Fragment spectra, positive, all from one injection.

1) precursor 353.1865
106.0663 : 185 C7H8N+
124.0767 : 2634 C7H10NO+
125.0796 : 268
130.0658 : 208 C9H8N+
144.0813 : 586 C10H10N+
168.0817 : 179 C12H10N+
171.0933 : 124
184.0771 : 189 C12H10NO+
194.0600 : 184 C13H8NO+
194.0910 : 161
196.0770 : 402 C13H10NO+
198.0885 : 148
200.0715 : 233 C12H10NO2+
210.0937 : 134
212.0720 : 339 C13H10NO2+
218.0954 : 117 C16H12N+
220.0875 : 524
221.0963 : 122 C16H13O+
222.0981 : 316
234.1168 : 113
238.0918 : 295
246.1054 : 144
248.1074 : 218 C17H14NO+
262.1227 : 303 C18H16NO+ (C3H9NO2 lost)
264.1224 : 122
272.1093 : 245 C19H14NO+ (C2H11NO2 lost)
290.1206 : 322
308.1298 : 172 C19H18NO3+ (C2H7N lost)
335.1777 : 109 C21H23N2O2+ (H2O lost)
353.1865 : 10000 C21H25N2O3+ (precursor)
Interpretation: Level 2: Protostrychnine | C21H24N2O3 | [M+H]+ | O=C1CC(O)C2C3CC4N(CCC45c4ccccc4N1C25)CC3=CCO.

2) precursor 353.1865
106.0658 : 6548 C7H8N+
107.0663 : 1332
117.0680 : 1714
124.0762 : 9097 C7H10NO+
129.0699 : 1256 C10H9+
130.0655 : 5015 C9H8N+
143.0722 : 1278
144.0815 : 10000 C10H10N+
145.0843 : 1606
154.0662 : 2373 C11H8N+
156.0811 : 2510 C11H10N+
166.0650 : 2812 C12H8N+
167.0732 : 3547
168.0811 : 7051 C12H10N+
169.0851 : 2001
170.0781 : 1630
171.0911 : 1532 C11H11N2+
180.0818 : 2678 C13H10N+
182.0942 : 1549
184.0770 : 2355 C12H10NO+
192.0805 : 2389 C14H10N+
194.0929 : 3525
196.0784 : 3000
204.0808 : 2593 C15H10N+
205.0884 : 2583
206.0962 : 2480 C15H12N+
207.1026 : 1372 C12H15O3+
217.0890 : 2556
218.0958 : 3398 C16H12N+
219.1006 : 2010 C13H15O3+
220.0872 : 6807
221.0911 : 1772
222.1027 : 1471
232.1085 : 1392
244.1119 : 1242 C18H14N+
246.0955 : 1372
Interpretation: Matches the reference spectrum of Protostrychnine. Formula C21H24N2O3, ion [M+H]+, structure O=C1CC(O)C2C3CC4N(CCC45c4ccccc4N1C25)CC3=CCO.

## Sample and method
Method: LC-ESI-QTOF positive mode, C18, MS/MS 30/50/70 eV
Material: pure compound standard: Protostrychnine
Run type: standard
Extract: methanol
Data set: MetaboLights MTBLS142 - GNPS Collected tandem mass spectrometry data on monoterpene indole alkaloids from natural product chemistry research
